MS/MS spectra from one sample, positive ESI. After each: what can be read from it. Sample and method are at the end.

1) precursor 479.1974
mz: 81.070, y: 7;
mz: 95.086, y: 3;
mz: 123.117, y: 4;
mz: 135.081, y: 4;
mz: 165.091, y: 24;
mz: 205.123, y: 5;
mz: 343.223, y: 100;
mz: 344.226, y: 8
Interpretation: Unassigned. RT 6.5 min.

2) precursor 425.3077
mz: 81.070, y: 13, ion: C6H9+;
mz: 90.977, y: 26;
mz: 93.070, y: 10, ion: C7H9+;
mz: 95.086, y: 11, ion: C7H11+;
mz: 109.101, y: 16, ion: C8H13+;
mz: 121.101, y: 10, ion: C9H13+;
mz: 125.097, y: 10, ion: C8H13O+;
mz: 133.101, y: 21, ion: C10H13+;
mz: 149.096, y: 16, ion: C10H13O+;
mz: 151.076, y: 78, ion: C9H11O2+;
mz: 159.117, y: 15, ion: C12H15+;
mz: 191.107, y: 100, ion: C12H15O2+;
mz: 220.935, y: 15;
mz: 285.242, y: 35, ion: C17H33O3+
Interpretation: Composition C28H41O3+; not identified further. RT 5.5 min.

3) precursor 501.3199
mz: 109.101, y: 34, ion: C8H13+;
mz: 135.117, y: 30, ion: C10H15+;
mz: 145.101, y: 35, ion: C11H13+;
mz: 147.117, y: 29, ion: C11H15+;
mz: 149.096, y: 100, ion: C10H13O+;
mz: 173.133, y: 30, ion: C13H17+;
mz: 175.148, y: 68, ion: C13H19+;
mz: 185.133, y: 44, ion: C14H17+;
mz: 187.148, y: 30, ion: C14H19+;
mz: 199.148, y: 37, ion: C15H19+;
mz: 233.154, y: 31, ion: C15H21O2+;
mz: 437.305, y: 33, ion: C29H41O3+ loss of CH2O2 + H2O;
mz: 455.315, y: 43, ion: C29H43O4+ loss of CH2O2;
mz: 501.320, y: 69, ion: C30H45O6+ precursor
Interpretation: Composition C30H45O6+; not identified further. RT 5.3 min.

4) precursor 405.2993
mz: 81.070, y: 11, ion: C6H9+;
mz: 95.086, y: 16, ion: C7H11+;
mz: 105.070, y: 9, ion: C8H9+;
mz: 145.101, y: 45, ion: C11H13+;
mz: 149.096, y: 34;
mz: 201.164, y: 9, ion: C15H21+;
mz: 259.169, y: 10, ion: C17H23O2+;
mz: 309.257, y: 100, ion: C23H33+ loss of C2H8O4;
mz: 319.245, y: 9;
mz: 337.254, y: 19, ion: C24H33O+ loss of CH8O3;
mz: 355.265, y: 62, ion: C24H35O2+ loss of CH6O2;
mz: 369.282, y: 13;
mz: 373.275, y: 33, ion: C24H37O3+ loss of CH4O;
mz: 405.304, y: 15, ion: C25H41O4+ precursor
Interpretation: Tentative: methyl (3alpha)-3-hydroxy-12-oxocholan-24-oate (C25H40O4, [M+H]+), COC(=O)CCC(C)C1CCC2C3CCC4CC(O)CCC4(C)C3CC(=O)C12C, or a close isomer. RT 6.4 min.

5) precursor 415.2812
mz: 81.070, y: 26, ion: C6H9+;
mz: 95.086, y: 23, ion: C7H11+;
mz: 105.070, y: 10, ion: C8H9+;
mz: 109.101, y: 20, ion: C8H13+;
mz: 121.101, y: 21, ion: C9H13+;
mz: 133.101, y: 18, ion: C10H13+;
mz: 135.117, y: 41, ion: C10H15+;
mz: 147.117, y: 33, ion: C11H15+;
mz: 159.117, y: 9, ion: C12H15+;
mz: 161.133, y: 24, ion: C12H17+;
mz: 247.169, y: 10, ion: C16H23O2+;
mz: 339.268, y: 10;
mz: 357.279, y: 100, ion: C24H37O2+ loss of H3NaO2;
mz: 415.285, y: 79, ion: C24H40NaO4+ precursor
Interpretation: C24H40O4, [M+Na]+: Deoxycholic acid or an isomer (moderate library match). CC(CCC(=O)O)C1CCC2C3CCC4CC(O)CCC4(C)C3CC(O)C12C Ambiguous: CC(CCC(=O)O)C1CCC2C3CCC4C(O)C(O)CCC4(C)C3CCC12C fits too. Class: Lipids and lipid-like molecules > Steroids and steroid derivatives. RT 5.3 min.

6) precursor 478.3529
mz: 81.070, y: 6, ion: C6H9+;
mz: 109.101, y: 12, ion: C8H13+;
mz: 125.096, y: 10, ion: C8H13O+;
mz: 133.101, y: 9, ion: C10H13+;
mz: 143.107, y: 20, ion: C8H15O2+;
mz: 151.075, y: 62, ion: C9H11O2+;
mz: 159.117, y: 7, ion: C12H15+;
mz: 191.107, y: 100, ion: C12H15O2+;
mz: 192.110, y: 9;
mz: 201.164, y: 8, ion: C15H21+;
mz: 205.123, y: 6, ion: C13H17O2+;
mz: 251.180, y: 16, ion: C19H23+;
mz: 407.294, y: 7, ion: C28H39O2+ loss of H9NO3;
mz: 425.306, y: 6, ion: C28H41O3+ loss of 2 H2O + NH3
Interpretation: C28H48NO5+; most likely C28H44O5 as [M+NH4]+. No structure assigned. Likely class: Prenol lipids. RT 5.5 min.

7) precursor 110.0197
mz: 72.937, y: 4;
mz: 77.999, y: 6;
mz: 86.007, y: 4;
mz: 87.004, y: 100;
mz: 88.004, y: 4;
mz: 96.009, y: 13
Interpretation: Unknown. RT 5.7 min.

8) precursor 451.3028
mz: 115.037, y: 37, ion: C3H8NaO3+;
mz: 267.806, y: 3;
mz: 387.289, y: 3, ion: C23H40NaO3+ loss of CH2O2 + H2O;
mz: 451.303, y: 100, ion: C24H44NaO6+ precursor
Interpretation: Composition C24H44NaO6+; not identified further. RT 6.2 min.
Candidates for C24H44O6 [M+Na]+, with the chance of each: Sorbitan monooleate, CCCCCCCCC=CCCCCCCCC(=O)OCC(O)C1OCC(O)C1O, p=0.30; Triheptanoin, CCCCCCC(=O)OCC(COC(=O)CCCCCC)OC(=O)CCCCCC, p=0.12; Stearolac, CCCCCCCCCCCCCCCCCC(=O)OC(C)C(=O)OC(C)C(=O)O, p=0.05; something else, p=0.53

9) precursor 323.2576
mz: 69.070, y: 43, ion: C5H9+;
mz: 81.070, y: 45, ion: C6H9+;
mz: 83.086, y: 43, ion: C6H11+;
mz: 93.070, y: 31, ion: C7H9+;
mz: 95.085, y: 68, ion: C7H11+;
mz: 107.086, y: 30, ion: C8H11+;
mz: 109.101, y: 42, ion: C8H13+;
mz: 121.101, y: 38, ion: C9H13+;
mz: 137.096, y: 71, ion: C9H13O+;
mz: 149.133, y: 43, ion: C11H17+;
mz: 165.091, y: 55;
mz: 193.123, y: 29;
mz: 305.247, y: 65, ion: C20H33O2+ loss of H2O;
mz: 323.258, y: 100, ion: C20H35O3+ precursor
Interpretation: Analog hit: 8-hydroxy-8-(3-octyloxiran-2-yl)octanoic acid | CCCCCCCCC1OC1C(O)CCCCCCC(=O)O | [M+H-H2O]+ | delta +26.0157 | +C2H2. Ion formula C20H35O3+. The link is tentative. RT 5.4 min.

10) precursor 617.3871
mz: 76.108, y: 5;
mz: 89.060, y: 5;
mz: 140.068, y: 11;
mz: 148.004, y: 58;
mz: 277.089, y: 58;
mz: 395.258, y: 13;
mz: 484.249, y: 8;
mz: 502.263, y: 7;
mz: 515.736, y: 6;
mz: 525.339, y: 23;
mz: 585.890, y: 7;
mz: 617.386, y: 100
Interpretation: No confident match or formula. RT 6.4 min.

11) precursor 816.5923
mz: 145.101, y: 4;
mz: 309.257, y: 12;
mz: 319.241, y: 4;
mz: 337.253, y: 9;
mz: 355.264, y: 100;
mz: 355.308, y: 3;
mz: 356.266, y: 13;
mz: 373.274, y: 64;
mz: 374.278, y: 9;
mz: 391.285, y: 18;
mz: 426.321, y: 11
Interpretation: Unassigned. RT 5.4 min.

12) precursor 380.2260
mz: 69.070, y: 13, ion: C5H9+;
mz: 75.027, y: 81, ion: C3H7S+;
mz: 92.053, y: 25, ion: C3H10NS+;
mz: 111.117, y: 15, ion: C8H15+;
mz: 139.112, y: 15, ion: C9H15O+;
mz: 151.076, y: 100, ion: C9H11O2+;
mz: 177.091, y: 10, ion: C11H13O2+;
mz: 191.107, y: 43, ion: C12H15O2+;
mz: 194.154, y: 7, ion: C12H20NO+;
mz: 230.158, y: 62, ion: C12H24NOS+;
mz: 242.157, y: 14, ion: C13H24NOS+;
mz: 271.169, y: 9, ion: C18H23O2+;
mz: 332.222, y: 6, ion: C20H30NO3+ loss of CH4S;
mz: 380.224, y: 10, ion: C21H34NO3S+ precursor
Interpretation: C21H34NO3S+; most likely C21H33NO3S as [M+H]+. No structure assigned. RT 5.4 min.
Candidates for C21H33NO3S [M+H]+, with the chance of each: CSCCNC(=O)C(C)CCCC1(C)CCc2cc(O)c(C)c(C)c2O1 (in silico), p=0.21; something else, p=0.79

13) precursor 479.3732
mz: 69.070, y: 13, ion: C5H9+;
mz: 81.070, y: 19, ion: C6H9+;
mz: 83.086, y: 5, ion: C6H11+;
mz: 95.086, y: 15, ion: C7H11+;
mz: 97.101, y: 6, ion: C7H13+;
mz: 109.101, y: 18, ion: C8H13+;
mz: 123.117, y: 6, ion: C9H15+;
mz: 137.133, y: 6, ion: C10H17+;
mz: 149.096, y: 5, ion: C10H13O+;
mz: 165.091, y: 100, ion: C10H13O2+;
mz: 205.123, y: 16, ion: C13H17O2+;
mz: 343.222, y: 43;
mz: 344.226, y: 6;
mz: 425.342, y: 14, ion: C29H45O2+ loss of 3 H2O
Interpretation: C29H51O5+; most likely C29H50O5 as [M+H]+. No structure assigned. RT 6.5 min.
Candidates for C29H50O5 [M+H]+, with the chance of each: Cc1c(C)c2c(c(C)c1O)CCC(C)(CCCC(C)CCCC(C)(O)CCC(O)C(C)(C)O)O2, p=0.30; Cc1c(C)c2c(c(C)c1O)CCC(C)(CCCC(CO)CCCC(CO)CCCC(C)CO)O2, p=0.12; CCC(O)C(O)CCC(C)(O)CCCC(C)CCCC1(C)CCc2c(C)c(O)c(C)c(C)c2O1, p=0.06; something else, p=0.52

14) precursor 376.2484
mz: 69.070, y: 15, ion: C5H9+;
mz: 128.107, y: 10, ion: C7H14NO+;
mz: 170.118, y: 5, ion: C9H16NO2+;
mz: 252.123, y: 100, ion: C13H18NO4+;
mz: 253.127, y: 8;
mz: 308.185, y: 23, ion: C17H26NO4+ loss of C5H8;
mz: 309.188, y: 4;
mz: 320.186, y: 6, ion: C18H26NO4+ loss of C4H8;
mz: 357.279, y: 8;
mz: 376.249, y: 7, ion: C22H34NO4+ precursor
Interpretation: Composition C22H34NO4+; not identified further. RT 5.7 min.

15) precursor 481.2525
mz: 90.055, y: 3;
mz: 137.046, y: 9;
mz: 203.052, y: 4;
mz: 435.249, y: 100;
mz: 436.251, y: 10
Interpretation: Unassigned. RT 5.4 min.

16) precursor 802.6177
mz: 195.138, y: 4;
mz: 215.180, y: 5, ion: C16H23+;
mz: 221.154, y: 4;
mz: 321.257, y: 4;
mz: 339.268, y: 11, ion: C24H35O+;
mz: 355.264, y: 5, ion: C24H35O2+;
mz: 356.267, y: 6;
mz: 357.279, y: 100, ion: C24H37O2+;
mz: 358.282, y: 12;
mz: 374.277, y: 4;
mz: 375.290, y: 7, ion: C24H39O3+;
mz: 409.314, y: 3;
mz: 410.326, y: 5, ion: C24H44NO4+;
mz: 413.266, y: 12
Interpretation: Composition C48H84NO8+; not identified further. Another ion of the same compound would help confirm this. RT 5.7 min.

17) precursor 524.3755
mz: 75.027, y: 100, ion: C3H7S+;
mz: 81.070, y: 12, ion: C6H9+;
mz: 92.053, y: 20, ion: C3H10NS+;
mz: 95.086, y: 9, ion: C7H11+;
mz: 109.101, y: 10, ion: C8H13+;
mz: 147.117, y: 10, ion: C11H15+;
mz: 159.117, y: 25, ion: C12H15+;
mz: 165.092, y: 9, ion: C10H13O2+;
mz: 171.117, y: 10, ion: C13H15+;
mz: 241.196, y: 9, ion: C18H25+;
mz: 253.196, y: 20, ion: C19H25+;
mz: 379.298, y: 10;
mz: 422.341, y: 10, ion: C29H44NO+;
mz: 470.346, y: 61, ion: C30H48NOS+ loss of 3 H2O
Interpretation: C30H54NO4S+; most likely C30H53NO4S as [M+H]+. No structure assigned. Likely class: Steroids and steroid derivatives. RT 5.9 min.
Candidates for C30H53NO4S [M+H]+, with the chance of each: CSCCNC(=O)C(C)CCCC(C)C1CCC2C3C(O)CC4CC(O)CCC4(C)C3CC(O)C12C (in silico), p=0.22; something else, p=0.78

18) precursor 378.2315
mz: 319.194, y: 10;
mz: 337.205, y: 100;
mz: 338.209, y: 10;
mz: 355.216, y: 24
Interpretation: No confident match or formula. RT 6.4 min.

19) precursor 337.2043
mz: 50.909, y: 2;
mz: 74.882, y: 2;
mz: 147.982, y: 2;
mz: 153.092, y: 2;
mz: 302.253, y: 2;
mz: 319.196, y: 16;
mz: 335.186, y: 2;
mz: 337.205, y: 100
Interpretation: No confident match or formula. RT 6.4 min.

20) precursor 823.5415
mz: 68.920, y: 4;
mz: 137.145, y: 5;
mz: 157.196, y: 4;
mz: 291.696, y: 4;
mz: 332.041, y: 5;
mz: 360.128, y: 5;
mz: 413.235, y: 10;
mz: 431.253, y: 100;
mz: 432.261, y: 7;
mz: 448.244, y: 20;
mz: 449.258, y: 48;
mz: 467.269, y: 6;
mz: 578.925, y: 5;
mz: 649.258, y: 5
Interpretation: Unassigned. RT 5.8 min.

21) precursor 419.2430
mz: 81.070, y: 9, ion: C6H9+;
mz: 90.977, y: 6;
mz: 95.086, y: 13, ion: C7H11+;
mz: 107.086, y: 7, ion: C8H11+;
mz: 109.101, y: 8, ion: C8H13+;
mz: 123.117, y: 9, ion: C9H15+;
mz: 151.112, y: 5, ion: C10H15O+;
mz: 181.086, y: 6, ion: C10H13O3+;
mz: 195.102, y: 7, ion: C11H15O3+;
mz: 197.081, y: 100, ion: C10H13O4+;
mz: 219.102, y: 5, ion: C13H15O3+;
mz: 231.102, y: 10, ion: C14H15O3+;
mz: 235.096, y: 6, ion: C13H15O4+;
mz: 237.112, y: 8, ion: C13H17O4+
Interpretation: Composition C24H35O6+; not identified further. Likely class: Prenol lipids. RT 6.6 min.

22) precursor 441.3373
mz: 81.070, y: 5, ion: C6H9+;
mz: 85.029, y: 16, ion: C4H5O2+;
mz: 95.086, y: 10, ion: C7H11+;
mz: 107.086, y: 5, ion: C8H11+;
mz: 109.101, y: 10, ion: C8H13+;
mz: 121.101, y: 11, ion: C9H13+;
mz: 133.101, y: 8, ion: C10H13+;
mz: 135.117, y: 5, ion: C10H15+;
mz: 147.118, y: 3;
mz: 149.096, y: 100, ion: C10H13O+;
mz: 149.133, y: 4;
mz: 150.100, y: 9;
mz: 159.118, y: 4;
mz: 189.128, y: 24, ion: C13H17O+
Interpretation: Composition C29H45O3+; not identified further. RT 5.6 min.

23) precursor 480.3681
mz: 81.070, y: 15, ion: C6H9+;
mz: 95.086, y: 8, ion: C7H11+;
mz: 107.086, y: 14, ion: C8H11+;
mz: 121.102, y: 8, ion: C9H13+;
mz: 145.101, y: 13, ion: C11H13+;
mz: 147.117, y: 15, ion: C11H15+;
mz: 159.117, y: 14, ion: C12H15+;
mz: 213.164, y: 14, ion: C16H21+;
mz: 253.195, y: 16, ion: C19H25+;
mz: 295.242, y: 18;
mz: 409.310, y: 100, ion: C28H41O2+ loss of H9NO3;
mz: 410.315, y: 14;
mz: 427.321, y: 26, ion: C28H43O3+ loss of 2 H2O + NH3;
mz: 435.248, y: 29
Interpretation: C28H50NO5+; most likely C28H46O5 as [M+NH4]+. No structure assigned. Likely class: Steroids and steroid derivatives. RT 5.9 min.
Candidates for C28H46O5 [M+NH4]+, with the chance of each: CC(C=CC(C)C1CCC2C3C(O)CC4CC(O)CCC4(C)C3CC(O)C12C)C(C)C(=O)O, p=0.12; CC(=CCCC(C)C1CCC2C3C(O)CC4CC(O)CC(C)C4(C)C3CC(O)C12C)C(=O)O, p=0.05; Methyl-3,7,12-trihydroxycholest-24-ene-26-oate, COC(=O)C(C)=CCCC(C)C1CCC2C3C(O)CC4CC(O)CCC4(C)C3CC(O)C12C, p=0.05; CC(C)C(C=CC(C)C1CCC2C3C(O)CC4CC(O)CCC4(C)C3CC(O)C12C)C(=O)O, p=0.03; something else, p=0.75

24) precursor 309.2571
mz: 81.070, y: 7, ion: C6H9+;
mz: 93.070, y: 6, ion: C7H9+;
mz: 95.086, y: 9, ion: C7H11+;
mz: 107.085, y: 9, ion: C8H11+;
mz: 145.101, y: 53, ion: C11H13+;
mz: 147.117, y: 6, ion: C11H15+;
mz: 149.132, y: 20, ion: C11H17+;
mz: 161.132, y: 7, ion: C12H17+;
mz: 199.149, y: 8, ion: C15H19+;
mz: 201.164, y: 9, ion: C15H21+;
mz: 213.164, y: 9, ion: C16H21+ loss of C7H12;
mz: 215.180, y: 9, ion: C16H23+ loss of C7H10;
mz: 227.180, y: 7, ion: C17H23+ loss of C6H10;
mz: 309.257, y: 100, ion: C23H33+ precursor
Interpretation: Composition C23H33+; not identified further. May be an in-source fragment. RT 5.4 min.

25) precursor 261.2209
mz: 81.070, y: 31, ion: C6H9+;
mz: 90.977, y: 29;
mz: 93.070, y: 26, ion: C7H9+;
mz: 95.086, y: 29, ion: C7H11+;
mz: 109.101, y: 15, ion: C8H13+;
mz: 119.086, y: 23, ion: C9H11+;
mz: 121.101, y: 55, ion: C9H13+;
mz: 133.101, y: 29, ion: C10H13+;
mz: 135.117, y: 37, ion: C10H15+;
mz: 145.101, y: 17, ion: C11H13+;
mz: 147.117, y: 26, ion: C11H15+;
mz: 161.133, y: 36, ion: C12H17+;
mz: 243.211, y: 41, ion: C18H27+ loss of H2O;
mz: 261.221, y: 100, ion: C18H29O+ precursor
Interpretation: Composition C18H29O+; not identified further. RT 5.3 min.

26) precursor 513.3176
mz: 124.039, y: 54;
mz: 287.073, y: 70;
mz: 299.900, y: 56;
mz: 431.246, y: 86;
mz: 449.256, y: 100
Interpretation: No confident match or formula. RT 5.8 min.

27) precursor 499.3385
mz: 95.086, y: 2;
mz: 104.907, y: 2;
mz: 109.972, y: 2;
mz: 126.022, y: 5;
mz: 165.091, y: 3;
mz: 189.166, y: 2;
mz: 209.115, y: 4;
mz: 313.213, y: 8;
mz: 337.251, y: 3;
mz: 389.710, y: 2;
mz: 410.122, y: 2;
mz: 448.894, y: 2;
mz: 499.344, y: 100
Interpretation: No confident match or formula. RT 5.5 min.

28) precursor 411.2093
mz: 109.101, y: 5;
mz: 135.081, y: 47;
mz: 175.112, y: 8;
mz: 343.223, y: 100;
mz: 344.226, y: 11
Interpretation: Not annotated. RT 6.5 min.

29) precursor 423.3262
mz: 95.086, y: 80, ion: C7H11+;
mz: 109.101, y: 57, ion: C8H13+;
mz: 121.101, y: 53, ion: C9H13+;
mz: 145.101, y: 92, ion: C11H13+;
mz: 149.096, y: 91, ion: C10H13O+;
mz: 159.117, y: 50, ion: C12H15+;
mz: 161.133, y: 47, ion: C12H17+;
mz: 173.132, y: 77, ion: C13H17+;
mz: 177.164, y: 100, ion: C13H21+;
mz: 187.149, y: 69, ion: C14H19+;
mz: 189.128, y: 44, ion: C13H17O+;
mz: 189.164, y: 48, ion: C14H21+;
mz: 201.164, y: 75, ion: C15H21+;
mz: 423.326, y: 75, ion: C29H43O2+ precursor
Interpretation: Composition C29H43O2+; not identified further. RT 5.9 min.

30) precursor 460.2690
mz: 95.086, y: 5, ion: C7H11+;
mz: 107.086, y: 9, ion: C8H11+;
mz: 109.101, y: 8, ion: C8H13+;
mz: 119.086, y: 93, ion: C9H11+;
mz: 121.101, y: 7, ion: C9H13+;
mz: 125.096, y: 4;
mz: 133.101, y: 4;
mz: 135.081, y: 26, ion: C9H11O+;
mz: 143.107, y: 9, ion: C8H15O2+;
mz: 147.117, y: 4;
mz: 149.096, y: 100, ion: C10H13O+;
mz: 150.099, y: 18;
mz: 189.128, y: 25, ion: C13H17O+;
mz: 191.107, y: 9, ion: C12H15O2+
Interpretation: C26H38NO6+; most likely C26H34O6 as [M+NH4]+. No structure assigned. RT 5.5 min.

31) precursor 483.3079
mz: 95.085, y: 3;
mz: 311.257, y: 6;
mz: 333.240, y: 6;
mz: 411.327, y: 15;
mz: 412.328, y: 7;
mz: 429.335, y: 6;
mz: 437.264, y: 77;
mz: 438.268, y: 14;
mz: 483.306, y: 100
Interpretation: No confident match or formula. RT 6.0 min.

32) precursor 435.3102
mz: 67.055, y: 53, ion: C5H7+;
mz: 79.054, y: 67, ion: C6H7+;
mz: 81.070, y: 61, ion: C6H9+;
mz: 91.054, y: 100, ion: C7H7+;
mz: 93.070, y: 65, ion: C7H9+;
mz: 95.086, y: 43, ion: C7H11+;
mz: 105.070, y: 55, ion: C8H9+;
mz: 117.070, y: 54, ion: C9H9+;
mz: 119.086, y: 54, ion: C9H11+;
mz: 129.070, y: 50, ion: C10H9+;
mz: 131.086, y: 88, ion: C10H11+;
mz: 145.101, y: 56, ion: C11H13+;
mz: 169.102, y: 43, ion: C13H13+;
mz: 171.117, y: 51, ion: C13H15+
Interpretation: Best ion formula, uncertain: C26H43O5+. RT 5.8 min.

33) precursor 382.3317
mz: 60.081, y: 4, ion: C3H10N+;
mz: 67.055, y: 4, ion: C5H7+;
mz: 70.065, y: 3, ion: C4H8N+;
mz: 81.070, y: 10, ion: C6H9+;
mz: 95.086, y: 3, ion: C7H11+;
mz: 102.091, y: 37, ion: C5H12NO+;
mz: 104.107, y: 26, ion: C5H14NO+;
mz: 109.102, y: 3, ion: C8H13+;
mz: 121.102, y: 2, ion: C9H13+;
mz: 166.027, y: 2;
mz: 256.022, y: 2;
mz: 349.786, y: 2;
mz: 364.286, y: 3;
mz: 382.333, y: 100, ion: C23H44NO3+ precursor
Interpretation: Composition C23H44NO3+; not identified further. Likely class: Fatty Acyls. RT 5.5 min.
